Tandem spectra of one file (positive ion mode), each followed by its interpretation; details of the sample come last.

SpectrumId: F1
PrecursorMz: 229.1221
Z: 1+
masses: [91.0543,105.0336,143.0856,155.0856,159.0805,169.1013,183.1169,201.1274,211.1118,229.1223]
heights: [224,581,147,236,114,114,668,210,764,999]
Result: The ion is C15H17O2+. Observed at 16.2 min.
Assigned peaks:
- m/z 229.1223 precursor
- m/z 211.1118 C15H15O+
- m/z 201.1274 C14H17O+
- m/z 183.1169 C14H15+
- m/z 169.1013 C13H13+
- m/z 159.0805 C11H11O+
- m/z 155.0856 C12H11+
- m/z 143.0856 C11H11+
- m/z 105.0336 C7H5O+
- m/z 91.0543 C7H7+

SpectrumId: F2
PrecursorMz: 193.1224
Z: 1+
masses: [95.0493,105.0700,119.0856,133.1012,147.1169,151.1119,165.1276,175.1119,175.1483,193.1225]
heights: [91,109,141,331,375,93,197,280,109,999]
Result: The ion is C12H17O2+. Observed at 16.0 min.
Assigned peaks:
- m/z 193.1225 precursor
- m/z 175.1119 C12H15O+
- m/z 165.1276 C11H17O+
- m/z 151.1119 C10H15O+
- m/z 147.1169 C11H15+
- m/z 133.1012 C10H13+
- m/z 119.0856 C9H11+
- m/z 105.0700 C8H9+
- m/z 95.0493 C6H7O+

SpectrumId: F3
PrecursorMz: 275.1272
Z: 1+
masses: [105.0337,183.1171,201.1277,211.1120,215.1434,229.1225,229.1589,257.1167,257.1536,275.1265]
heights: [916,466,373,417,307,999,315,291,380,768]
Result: The ion is C16H19O4+. Observed at 15.8 min.
Assigned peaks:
- m/z 275.1265 precursor
- m/z 257.1167 C16H17O3+
- m/z 229.1225 C15H17O2+
- m/z 211.1120 C15H15O+
- m/z 201.1277 C14H17O+
- m/z 183.1171 C14H15+
- m/z 105.0337 C7H5O+

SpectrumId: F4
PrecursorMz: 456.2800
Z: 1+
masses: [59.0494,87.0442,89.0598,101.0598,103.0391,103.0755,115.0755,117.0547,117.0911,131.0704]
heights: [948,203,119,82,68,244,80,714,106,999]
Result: C20H42NO10+; most likely C20H38O10 as [M+NH4]+. No structure assigned. Observed at 16.2 min.
Assigned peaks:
- m/z 131.0704 C6H11O3+
- m/z 117.0911 C6H13O2+
- m/z 117.0547 C5H9O3+
- m/z 115.0755 C6H11O2+
- m/z 103.0755 C5H11O2+
- m/z 103.0391 C4H7O3+
- m/z 101.0598 C5H9O2+
- m/z 89.0598 C4H9O2+
- m/z 87.0442 C4H7O2+
- m/z 59.0494 C3H7O+

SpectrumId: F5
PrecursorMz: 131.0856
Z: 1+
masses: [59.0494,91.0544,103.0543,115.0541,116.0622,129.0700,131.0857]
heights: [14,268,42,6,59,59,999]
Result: The ion is C10H11+. Observed at 15.8 min.
Assigned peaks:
- m/z 131.0857 precursor
- m/z 116.0622 C9H8+•
- m/z 103.0543 C8H7+
- m/z 91.0544 C7H7+

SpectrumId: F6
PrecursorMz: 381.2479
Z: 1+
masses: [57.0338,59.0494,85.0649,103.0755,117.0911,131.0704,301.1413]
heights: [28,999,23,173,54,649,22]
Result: C18H37O8+; most likely C18H36O8 as [M+H]+. No structure assigned. Class: Organooxygen compounds. Observed at 16.1 min.
Assigned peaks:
- m/z 131.0704 C6H11O3+
- m/z 117.0911 C6H13O2+
- m/z 103.0755 C5H11O2+
- m/z 59.0494 C3H7O+
Possible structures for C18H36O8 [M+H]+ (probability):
- CC(O)COC(C)COC(C)COC(C)COC(C)COC(C)C(=O)O (in silico) (18%)
- CC(O)COC(C)COC(C)COC(C)C(=O)OC(C)COC(C)CO (5%)
- CC(O)COC(C)COC(C)COC(C)COC(C)COCCC(=O)O (3%)
- something else (74%)

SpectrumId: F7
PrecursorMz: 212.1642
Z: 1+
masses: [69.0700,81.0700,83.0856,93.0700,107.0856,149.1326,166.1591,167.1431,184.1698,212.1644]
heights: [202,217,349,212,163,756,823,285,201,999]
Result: The ion is C12H22NO2+. Observed at 16.2 min.
Assigned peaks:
- m/z 212.1644 precursor
- m/z 184.1698 C11H22NO+
- m/z 167.1431 C11H19O+
- m/z 166.1591 C11H20N+
- m/z 149.1326 C11H17+
- m/z 107.0856 C8H11+
- m/z 93.0700 C7H9+
- m/z 83.0856 C6H11+
- m/z 81.0700 C6H9+
- m/z 69.0700 C5H9+

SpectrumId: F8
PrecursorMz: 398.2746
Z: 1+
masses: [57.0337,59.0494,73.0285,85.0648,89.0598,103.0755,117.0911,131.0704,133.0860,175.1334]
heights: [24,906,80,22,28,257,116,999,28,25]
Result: C18H40NO8+; most likely C18H36O8 as [M+NH4]+. No structure assigned. Class: Organooxygen compounds. Observed at 16.1 min.
Assigned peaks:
- m/z 131.0704 C6H11O3+
- m/z 117.0911 C6H13O2+
- m/z 103.0755 C5H11O2+
- m/z 73.0285 C3H5O2+
- m/z 59.0494 C3H7O+
Possible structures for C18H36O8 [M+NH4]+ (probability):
- CC(O)COC(C)COC(C)COC(C)COC(C)COC(C)C(=O)O (in silico) (20%)
- CC(O)COC(C)COC(C)COC(C)C(=O)OC(C)COC(C)CO (3%)
- something else (77%)

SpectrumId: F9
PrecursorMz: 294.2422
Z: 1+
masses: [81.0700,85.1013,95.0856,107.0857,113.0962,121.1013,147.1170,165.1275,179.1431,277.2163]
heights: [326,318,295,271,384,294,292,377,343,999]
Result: The ion is C18H32NO2+. Observed at 16.2 min.
Assigned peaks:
- m/z 277.2163 C18H29O2+
- m/z 179.1431 C12H19O+
- m/z 165.1275 C11H17O+
- m/z 147.1170 C11H15+
- m/z 121.1013 C9H13+
- m/z 113.0962 C7H13O+
- m/z 107.0857 C8H11+
- m/z 95.0856 C7H11+
- m/z 85.1013 C6H13+
- m/z 81.0700 C6H9+

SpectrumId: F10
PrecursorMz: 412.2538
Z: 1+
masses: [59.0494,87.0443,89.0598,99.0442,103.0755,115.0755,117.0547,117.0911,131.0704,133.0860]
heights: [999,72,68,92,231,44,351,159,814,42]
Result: C18H38NO9+; most likely C18H34O9 as [M+NH4]+. No structure assigned. Observed at 16.1 min.
Assigned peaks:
- m/z 133.0860 C6H13O3+
- m/z 131.0704 C6H11O3+
- m/z 117.0911 C6H13O2+
- m/z 117.0547 C5H9O3+
- m/z 115.0755 C6H11O2+
- m/z 103.0755 C5H11O2+
- m/z 99.0442 C5H7O2+
- m/z 89.0598 C4H9O2+
- m/z 87.0443 C4H7O2+
- m/z 59.0494 C3H7O+

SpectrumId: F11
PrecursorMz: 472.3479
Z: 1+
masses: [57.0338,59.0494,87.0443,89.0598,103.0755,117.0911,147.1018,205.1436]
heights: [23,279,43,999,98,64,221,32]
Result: C22H50NO9+; most likely C22H46O9 as [M+NH4]+. No structure assigned. Observed at 16.3 min.
Assigned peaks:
- m/z 147.1018 C7H15O3+
- m/z 117.0911 C6H13O2+
- m/z 103.0755 C5H11O2+
- m/z 89.0598 C4H9O2+
- m/z 87.0443 C4H7O2+
- m/z 59.0494 C3H7O+

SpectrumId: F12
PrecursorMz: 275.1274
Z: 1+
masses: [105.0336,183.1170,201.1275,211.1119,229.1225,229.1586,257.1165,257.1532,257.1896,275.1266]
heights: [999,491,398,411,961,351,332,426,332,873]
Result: The ion is C16H19O4+. Observed at 16.2 min.
Assigned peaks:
- m/z 275.1266 precursor
- m/z 257.1165 C16H17O3+
- m/z 229.1225 C15H17O2+
- m/z 211.1119 C15H15O+
- m/z 201.1275 C14H17O+
- m/z 183.1170 C14H15+
- m/z 105.0336 C7H5O+

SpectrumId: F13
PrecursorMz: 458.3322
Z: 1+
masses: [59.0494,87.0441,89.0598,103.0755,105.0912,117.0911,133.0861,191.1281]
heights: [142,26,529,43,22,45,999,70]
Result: C21H48NO9+; most likely C21H44O9 as [M+NH4]+. No structure assigned. Class: Organooxygen compounds. Observed at 15.8 min.
Assigned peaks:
- m/z 191.1281 C9H19O4+
- m/z 133.0861 C6H13O3+
- m/z 117.0911 C6H13O2+
- m/z 103.0755 C5H11O2+
- m/z 89.0598 C4H9O2+
- m/z 59.0494 C3H7O+
Possible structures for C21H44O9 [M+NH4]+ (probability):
- CC(CO)OCC(C)OCC(C)OCC(C)OCC(C)OCCOCCOCCO (in silico) (9%)
- CC(O)COC(C)COC(C)COC(C)COC(C)COCCOCCOCCO (in silico) (4%)
- something else (87%)

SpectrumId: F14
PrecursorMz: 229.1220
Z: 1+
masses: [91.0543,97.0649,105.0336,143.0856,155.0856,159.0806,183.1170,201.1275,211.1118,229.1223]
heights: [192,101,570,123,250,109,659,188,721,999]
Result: The ion is C15H17O2+. Observed at 15.8 min.
Assigned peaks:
- m/z 229.1223 precursor
- m/z 211.1118 C15H15O+
- m/z 201.1275 C14H17O+
- m/z 183.1170 C14H15+
- m/z 159.0806 C11H11O+
- m/z 155.0856 C12H11+
- m/z 143.0856 C11H11+
- m/z 105.0336 C7H5O+
- m/z 97.0649 C6H9O+
- m/z 91.0543 C7H7+

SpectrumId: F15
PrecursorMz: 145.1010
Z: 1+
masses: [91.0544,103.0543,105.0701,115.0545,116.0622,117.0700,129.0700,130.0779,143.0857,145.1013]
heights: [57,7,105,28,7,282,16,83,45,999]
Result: The ion is C11H13+. Observed at 15.8 min.
Assigned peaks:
- m/z 145.1013 precursor
- m/z 130.0779 C10H10+•
- m/z 129.0700 C10H9+
- m/z 117.0700 C9H9+
- m/z 115.0545 C9H7+
- m/z 105.0701 C8H9+
- m/z 91.0544 C7H7+

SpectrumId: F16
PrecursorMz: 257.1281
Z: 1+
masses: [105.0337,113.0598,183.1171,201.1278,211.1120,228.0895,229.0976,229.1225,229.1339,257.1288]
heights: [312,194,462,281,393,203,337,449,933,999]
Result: Ion formula probably C15H17N2O2+. Observed at 15.8 min.
Assigned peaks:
- m/z 257.1288 precursor
- m/z 229.1339 C14H17N2O+
- m/z 229.0976 C13H13N2O2+
- m/z 228.0895 C13H12N2O2+•
- m/z 201.1278 C14H17O+
- m/z 183.1171 C14H15+
- m/z 113.0598 C6H9O2+
- m/z 105.0337 C7H5O+

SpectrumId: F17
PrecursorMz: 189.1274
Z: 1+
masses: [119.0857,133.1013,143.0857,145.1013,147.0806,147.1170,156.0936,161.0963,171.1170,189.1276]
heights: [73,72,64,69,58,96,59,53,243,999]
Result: The ion is C13H17O+. Observed at 15.9 min.
Assigned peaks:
- m/z 189.1276 precursor
- m/z 171.1170 C13H15+
- m/z 161.0963 C11H13O+
- m/z 156.0936 C12H12+•
- m/z 147.1170 C11H15+
- m/z 147.0806 C10H11O+
- m/z 145.1013 C11H13+
- m/z 143.0857 C11H11+
- m/z 133.1013 C10H13+
- m/z 119.0857 C9H11+

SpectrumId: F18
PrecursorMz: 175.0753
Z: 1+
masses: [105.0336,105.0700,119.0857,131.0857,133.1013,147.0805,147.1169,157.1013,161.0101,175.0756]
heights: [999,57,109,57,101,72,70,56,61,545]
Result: The ion is C11H11O2+. Observed at 16.1 min.
Assigned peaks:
- m/z 175.0756 precursor
- m/z 147.0805 C10H11O+
- m/z 131.0857 C10H11+
- m/z 119.0857 C9H11+
- m/z 105.0700 C8H9+
- m/z 105.0336 C7H5O+

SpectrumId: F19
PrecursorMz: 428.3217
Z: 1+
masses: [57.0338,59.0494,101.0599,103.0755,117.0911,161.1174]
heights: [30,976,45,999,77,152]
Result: C20H46NO8+; most likely C20H42O8 as [M+NH4]+. No structure assigned. Observed at 16.3 min.
Assigned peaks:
- m/z 161.1174 C8H17O3+
- m/z 117.0911 C6H13O2+
- m/z 103.0755 C5H11O2+
- m/z 101.0599 C5H9O2+
- m/z 59.0494 C3H7O+
Possible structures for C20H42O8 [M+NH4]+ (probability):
- CC(O)COC(C)COC(C)COC(C)COC(C)COC(C)COCCO (in silico) (13%)
- CC(CO)OCC(C)OCC(C)OCC(C)OCC(C)OCC(C)OCCO (in silico) (4%)
- something else (83%)

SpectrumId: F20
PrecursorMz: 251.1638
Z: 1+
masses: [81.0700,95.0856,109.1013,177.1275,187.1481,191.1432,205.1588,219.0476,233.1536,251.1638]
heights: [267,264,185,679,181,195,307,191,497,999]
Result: C15H23O3+; most likely C15H22O3 as [M+H]+. No structure assigned. Observed at 16.2 min.
Assigned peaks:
- m/z 251.1638 precursor
- m/z 233.1536 C15H21O2+
- m/z 205.1588 C14H21O+
- m/z 191.1432 C13H19O+
- m/z 187.1481 C14H19+
- m/z 177.1275 C12H17O+
- m/z 109.1013 C8H13+
- m/z 95.0856 C7H11+
- m/z 81.0700 C6H9+

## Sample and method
Acquired on: Q Exactive HF
Setting: river, Luxembourg monitoring
Extract: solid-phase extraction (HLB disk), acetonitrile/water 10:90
Method: LC-HRMS Q Exactive HF, positive mode
Material: river surface water
Data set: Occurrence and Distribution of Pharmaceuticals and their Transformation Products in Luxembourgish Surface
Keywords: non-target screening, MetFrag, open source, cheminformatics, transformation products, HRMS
